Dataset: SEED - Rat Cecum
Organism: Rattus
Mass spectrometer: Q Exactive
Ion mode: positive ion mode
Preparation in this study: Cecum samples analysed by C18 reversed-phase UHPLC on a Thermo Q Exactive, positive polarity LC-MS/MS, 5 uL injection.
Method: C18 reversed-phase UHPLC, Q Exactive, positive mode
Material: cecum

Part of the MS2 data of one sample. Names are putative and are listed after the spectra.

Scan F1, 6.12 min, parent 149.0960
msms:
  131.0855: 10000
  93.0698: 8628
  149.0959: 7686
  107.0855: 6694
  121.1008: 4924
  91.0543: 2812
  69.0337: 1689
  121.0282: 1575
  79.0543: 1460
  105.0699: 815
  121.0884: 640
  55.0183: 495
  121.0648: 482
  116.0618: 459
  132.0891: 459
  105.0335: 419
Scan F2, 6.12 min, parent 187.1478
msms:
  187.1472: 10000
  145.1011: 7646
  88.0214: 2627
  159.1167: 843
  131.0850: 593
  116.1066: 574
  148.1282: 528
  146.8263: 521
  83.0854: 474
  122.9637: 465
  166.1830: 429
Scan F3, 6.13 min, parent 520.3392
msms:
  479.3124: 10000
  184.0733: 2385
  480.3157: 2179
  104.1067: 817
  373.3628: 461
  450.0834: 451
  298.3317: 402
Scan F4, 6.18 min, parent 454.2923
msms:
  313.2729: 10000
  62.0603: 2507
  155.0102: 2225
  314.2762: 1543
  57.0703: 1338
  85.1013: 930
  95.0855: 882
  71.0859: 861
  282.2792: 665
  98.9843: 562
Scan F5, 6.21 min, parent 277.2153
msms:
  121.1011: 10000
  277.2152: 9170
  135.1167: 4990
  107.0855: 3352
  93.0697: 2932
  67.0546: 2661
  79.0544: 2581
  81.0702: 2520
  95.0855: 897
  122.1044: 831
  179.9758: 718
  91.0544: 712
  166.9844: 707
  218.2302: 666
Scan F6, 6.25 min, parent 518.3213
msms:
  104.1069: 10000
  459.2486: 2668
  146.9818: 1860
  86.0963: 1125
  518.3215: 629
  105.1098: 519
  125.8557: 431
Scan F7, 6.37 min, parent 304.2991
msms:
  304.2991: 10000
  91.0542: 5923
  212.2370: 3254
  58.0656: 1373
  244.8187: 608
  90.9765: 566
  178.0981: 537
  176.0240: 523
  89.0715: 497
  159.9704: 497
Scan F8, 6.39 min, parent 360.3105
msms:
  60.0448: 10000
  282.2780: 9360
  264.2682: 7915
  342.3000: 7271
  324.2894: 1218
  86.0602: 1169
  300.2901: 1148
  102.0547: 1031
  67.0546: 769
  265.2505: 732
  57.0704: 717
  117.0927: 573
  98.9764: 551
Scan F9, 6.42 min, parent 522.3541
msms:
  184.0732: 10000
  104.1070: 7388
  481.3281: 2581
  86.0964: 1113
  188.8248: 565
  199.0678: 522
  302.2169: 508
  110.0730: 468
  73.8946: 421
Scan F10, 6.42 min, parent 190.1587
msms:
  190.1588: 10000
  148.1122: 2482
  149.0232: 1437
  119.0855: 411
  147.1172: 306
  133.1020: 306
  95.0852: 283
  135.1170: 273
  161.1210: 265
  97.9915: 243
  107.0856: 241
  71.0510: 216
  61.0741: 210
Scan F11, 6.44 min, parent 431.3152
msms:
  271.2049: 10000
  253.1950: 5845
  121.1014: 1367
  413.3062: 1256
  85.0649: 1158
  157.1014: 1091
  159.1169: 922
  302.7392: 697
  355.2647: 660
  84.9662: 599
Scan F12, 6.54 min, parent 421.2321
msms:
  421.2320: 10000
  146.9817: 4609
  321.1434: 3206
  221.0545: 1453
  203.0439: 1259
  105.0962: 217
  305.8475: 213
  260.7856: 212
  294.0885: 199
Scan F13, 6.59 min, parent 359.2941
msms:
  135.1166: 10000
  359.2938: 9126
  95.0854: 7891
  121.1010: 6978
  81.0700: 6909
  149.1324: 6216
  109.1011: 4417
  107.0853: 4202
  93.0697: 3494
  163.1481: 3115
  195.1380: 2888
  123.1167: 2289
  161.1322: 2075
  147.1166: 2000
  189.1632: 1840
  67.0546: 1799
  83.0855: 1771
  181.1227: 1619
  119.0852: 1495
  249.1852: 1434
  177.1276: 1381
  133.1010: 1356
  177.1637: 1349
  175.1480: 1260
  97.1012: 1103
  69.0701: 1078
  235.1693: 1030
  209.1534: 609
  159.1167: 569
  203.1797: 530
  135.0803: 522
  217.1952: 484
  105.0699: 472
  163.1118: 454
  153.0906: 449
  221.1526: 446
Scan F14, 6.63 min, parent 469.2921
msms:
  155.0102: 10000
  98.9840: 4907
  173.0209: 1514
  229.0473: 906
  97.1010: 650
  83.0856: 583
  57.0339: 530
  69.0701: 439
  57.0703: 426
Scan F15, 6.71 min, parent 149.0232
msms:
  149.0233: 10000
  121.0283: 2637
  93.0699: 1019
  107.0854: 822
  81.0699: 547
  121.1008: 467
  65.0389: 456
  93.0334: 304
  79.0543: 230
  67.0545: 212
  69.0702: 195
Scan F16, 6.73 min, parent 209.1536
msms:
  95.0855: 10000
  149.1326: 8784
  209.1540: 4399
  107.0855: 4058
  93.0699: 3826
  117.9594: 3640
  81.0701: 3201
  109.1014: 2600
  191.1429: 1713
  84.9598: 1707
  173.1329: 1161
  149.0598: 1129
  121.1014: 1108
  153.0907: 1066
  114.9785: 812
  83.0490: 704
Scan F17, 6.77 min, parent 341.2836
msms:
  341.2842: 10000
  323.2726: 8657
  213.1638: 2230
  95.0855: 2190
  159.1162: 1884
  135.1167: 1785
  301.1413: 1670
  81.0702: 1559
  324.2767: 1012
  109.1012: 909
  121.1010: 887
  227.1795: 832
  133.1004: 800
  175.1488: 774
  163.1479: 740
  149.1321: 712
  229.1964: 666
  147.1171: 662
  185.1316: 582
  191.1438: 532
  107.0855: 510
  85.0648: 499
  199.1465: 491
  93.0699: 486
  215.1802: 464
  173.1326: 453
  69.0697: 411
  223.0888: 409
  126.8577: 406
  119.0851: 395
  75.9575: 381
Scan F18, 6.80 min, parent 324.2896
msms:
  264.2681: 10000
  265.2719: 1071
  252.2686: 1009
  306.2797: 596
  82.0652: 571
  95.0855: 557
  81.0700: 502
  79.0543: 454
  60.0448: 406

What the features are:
F1 (149.0960): Ion formula C10H13O+; adduct and structure open.
Assigned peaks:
  149.0959: C10H13O+ precursor
  131.0855: C10H11+ loss of H2O
  121.1008: C9H13+ loss of CO
  121.0648: C8H9O+ loss of C2H4
  107.0855: C8H11+ loss of C2H2O
  105.0699: C8H9+ loss of C2H4O
  105.0335: C7H5O+ loss of C3H8
  93.0698: C7H9+ loss of C3H4O
  91.0543: C7H7+ loss of C3H6O
  79.0543: C6H7+ loss of C4H6O
  69.0337: C4H5O+ loss of C6H8
  55.0183: C3H3O+ loss of C7H10
F2 (187.1478): Ion formula C14H19+; adduct and structure open.
Assigned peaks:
  187.1472: C14H19+ precursor
  159.1167: C12H15+ loss of C2H4
  145.1011: C11H13+ loss of C3H6
  131.0850: C10H11+ loss of C4H8
  83.0854: C6H11+ loss of C8H8
F3 (520.3392): Ion formula C26H51NO7P+; adduct and structure open. Class: Glycerophospholipids.
Assigned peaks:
  479.3124: C24H48O7P+ loss of C2H3N
  184.0733: C5H15NO4P+
  104.1067: C5H14NO+
F4 (454.2923): LPE 16:0, C21H44NO7P, [M+H]+; lysophosphatidylethanolamine by its class-specific fragments.
Assigned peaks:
  313.2729: C19H37O3+ loss of C2H8NO4P
  282.2792: C18H36NO+ loss of C3H9O6P
  155.0102: C3H8O5P+
  98.9843: H4O4P+
  95.0855: C7H11+
  85.1013: C6H13+
  71.0859: C5H11+
  62.0603: C2H8NO+
  57.0703: C4H9+
F5 (277.2153): Ion formula C18H29O2+; adduct and structure open. Class: Fatty Acyls.
Assigned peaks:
  277.2152: C18H29O2+ precursor
  135.1167: C10H15+ loss of C8H14O2
  121.1011: C9H13+ loss of C9H16O2
  107.0855: C8H11+ loss of C10H18O2
  95.0855: C7H11+ loss of C11H18O2
  93.0697: C7H9+ loss of C11H20O2
  91.0544: C7H7+ loss of C11H22O2
  81.0702: C6H9+ loss of C12H20O2
  79.0544: C6H7+ loss of C12H22O2
  67.0546: C5H7+
F6 (518.3213): Lipid LPC 16:0 (C24H50NO7P, [M+Na]+), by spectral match.
Assigned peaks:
  518.3215: C24H50NNaO7P+ precursor
  459.2486: C21H41NaO7P+ loss of C3H9N
  146.9818: C2H5NaO4P+
  104.1069: C5H14NO+
  86.0963: C5H12N+
F7 (304.2991): [M]+ of C21H38N: Benzododecinium, CCCCCCCCCCCC[N+](C)(C)Cc1ccccc1, or an isomer much like it.
Candidates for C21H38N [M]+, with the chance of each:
  Benzododecinium, CCCCCCCCCCCC[N+](C)(C)Cc1ccccc1 0.94
  none of these 0.06
Assigned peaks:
  304.2991: C21H38N+ precursor
  212.2370: C14H30N+ loss of C7H8
  91.0542: C7H7+
  58.0656: C3H8N+
F8 (360.3105): Lipid Cer 20:0;O3 (C20H41NO4, [M+H]+), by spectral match. Belongs to ceramide.
Assigned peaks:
  342.3000: C20H40NO3+ loss of H2O
  324.2894: C20H38NO2+ loss of 2 H2O
  300.2901: C18H38NO2+ loss of C2H4O2
  282.2780: C18H36NO+ loss of C2H6O3
  264.2682: C18H34N+ loss of C2H8O4
  102.0547: C4H8NO2+
  86.0602: C4H8NO+
  67.0546: C5H7+
  60.0448: C2H6NO+
  57.0704: C4H9+
F9 (522.3541): Fragments are those of a lysophosphatidylcholine. Mass fits LPC 18:1, C26H52NO7P, as [M+H]+. Double-bond position and branching are not determined.
Assigned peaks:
  481.3281: C24H50O7P+ loss of C2H3N
  184.0732: C5H15NO4P+
  104.1070: C5H14NO+
  86.0964: C5H12N+
F10 (190.1587): Ion formula C13H20N+; adduct and structure open.
Candidates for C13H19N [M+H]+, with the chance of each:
  C=C1CCC(C)C(C)(C)C1C=CC#N 0.06
  CC1(C)CCC=C2CC(C#N)CCC21 0.04
  N-(1-phenylpropan-2-yl)but-3-en-1-amine, C=CCCNC(C)Cc1ccccc1 0.04
  none of these 0.86
Assigned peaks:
  190.1588: C13H20N+ precursor
  148.1122: C10H14N+ loss of C3H6
  147.1172: C11H15+ loss of C2H5N
  135.1170: C10H15+ loss of C3H5N
  133.1020: C10H13+ loss of C3H7N
  119.0855: C9H11+ loss of C4H9N
  107.0856: C8H11+ loss of C5H9N
  95.0852: C7H11+ loss of C6H9N
F11 (431.3152): Ion formula C27H43O4+; adduct and structure open. Class: Steroids and steroid derivatives.
Assigned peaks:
  413.3062: C27H41O3+ loss of H2O
  271.2049: C19H27O+ loss of C8H16O3
  253.1950: C19H25+ loss of C8H18O4
  159.1169: C12H15+
  157.1014: C12H13+
  121.1014: C9H13+
  85.0649: C5H9O+
F12 (421.2321): Ion C18H39NaO7P+, likely [M+Na]+ of C18H39O7P; structure open. Class: Organic phosphoric acids and derivatives.
Candidates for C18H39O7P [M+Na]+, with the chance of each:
  Tri(butoxyethyl)phosphate, CCCCOCCOP(=O)(OCCOCCCC)OCCOCCCC 0.17
  none of these 0.83
Assigned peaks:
  421.2320: C18H39NaO7P+ precursor
  321.1434: C12H27NaO6P+ loss of C6H12O
  221.0545: C6H15NaO5P+
  203.0439: C6H13NaO4P+
  146.9817: C2H5NaO4P+
F13 (359.2941): Level 2: Lithocholic acid | C24H40O3 | [M+H-H2O]+ | CC(CCC(=O)O)C1CCC2C3CCC4CC(O)CCC4(C)C3CCC12C.
Assigned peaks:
  359.2938: C24H39O2+ precursor
  249.1852: C16H25O2+ loss of C8H14
  235.1693: C15H23O2+ loss of C9H16
  221.1526: C14H21O2+ loss of C10H18
  217.1952: C16H25+ loss of C8H14O2
  209.1534: C13H21O2+ loss of C11H18
  203.1797: C15H23+ loss of C9H16O2
  195.1380: C12H19O2+ loss of C12H20
  189.1632: C14H21+ loss of C10H18O2
  181.1227: C11H17O2+ loss of C13H22
  177.1637: C13H21+ loss of C11H18O2
  177.1276: C12H17O+ loss of C12H22O
  175.1480: C13H19+ loss of C11H20O2
  163.1481: C12H19+ loss of C12H20O2
  163.1118: C11H15O+ loss of C13H24O
  161.1322: C12H17+ loss of C12H22O2
  159.1167: C12H15+
  153.0906: C9H13O2+
  149.1324: C11H17+
  147.1166: C11H15+
  135.1166: C10H15+
  135.0803: C9H11O+
  133.1010: C10H13+
  123.1167: C9H15+
  121.1010: C9H13+
  119.0852: C9H11+
  109.1011: C8H13+
  107.0853: C8H11+
  105.0699: C8H9+
  97.1012: C7H13+
  95.0854: C7H11+
  93.0697: C7H9+
  83.0855: C6H11+
  81.0700: C6H9+
  69.0701: C5H9+
  67.0546: C5H7+
F14 (469.2921): Lipid LPG O-16:1 (C22H45O8P, [M+H]+); chains and positions are not fixed.
Assigned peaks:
  229.0473: C6H14O7P+
  173.0209: C3H10O6P+
  155.0102: C3H8O5P+
  98.9840: H4O4P+
  97.1010: C7H13+
  83.0856: C6H11+
  69.0701: C5H9+
  57.0703: C4H9+
  57.0339: C3H5O+
F15 (149.0232): Ion formula C8H5O3+; adduct and structure open.
Assigned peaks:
  149.0233: C8H5O3+ precursor
  121.0283: C7H5O2+ loss of CO
  93.0334: C6H5O+ loss of C2O2
  65.0389: C5H5+ loss of C3O3
F16 (209.1536): Ion formula C13H21O2+; adduct and structure open.
Assigned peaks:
  209.1540: C13H21O2+ precursor
  191.1429: C13H19O+ loss of H2O
  173.1329: C13H17+ loss of 2 H2O
  153.0907: C9H13O2+ loss of C4H8
  149.1326: C11H17+ loss of C2H4O2
  121.1014: C9H13+ loss of C4H8O2
  109.1014: C8H13+ loss of C5H8O2
  107.0855: C8H11+ loss of C5H10O2
  95.0855: C7H11+ loss of C6H10O2
  93.0699: C7H9+ loss of C6H12O2
  83.0490: C5H7O+ loss of C8H14O
  81.0701: C6H9+ loss of C7H12O2
F17 (341.2836): Ion formula C24H37O+; adduct and structure open.
Assigned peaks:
  341.2842: C24H37O+ precursor
  323.2726: C24H35+ loss of H2O
  227.1795: C17H23+ loss of C7H14O
  215.1802: C16H23+ loss of C8H14O
  213.1638: C16H21+ loss of C8H16O
  191.1438: C13H19O+ loss of C11H18
  185.1316: C14H17+ loss of C10H20O
  175.1488: C13H19+ loss of C11H18O
  173.1326: C13H17+ loss of C11H20O
  163.1479: C12H19+ loss of C12H18O
  159.1162: C12H15+ loss of C12H22O
  149.1321: C11H17+ loss of C13H20O
  147.1171: C11H15+ loss of C13H22O
  135.1167: C10H15+
  133.1004: C10H13+
  121.1010: C9H13+
  119.0851: C9H11+
  109.1012: C8H13+
  107.0855: C8H11+
  95.0855: C7H11+
  93.0699: C7H9+
  85.0648: C5H9O+
  81.0702: C6H9+
  69.0697: C5H9+
F18 (324.2896): Cer 18:1;O2/2:0, C20H39NO3, [M+H-H2O]+ (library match). Compound class: ceramide.
Assigned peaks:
  306.2797: C20H36NO+ loss of H2O
  264.2681: C18H34N+ loss of C2H4O2
  252.2686: C17H34N+ loss of C3H4O2
  95.0855: C7H11+
  81.0700: C6H9+
  79.0543: C6H7+
  60.0448: C2H6NO+
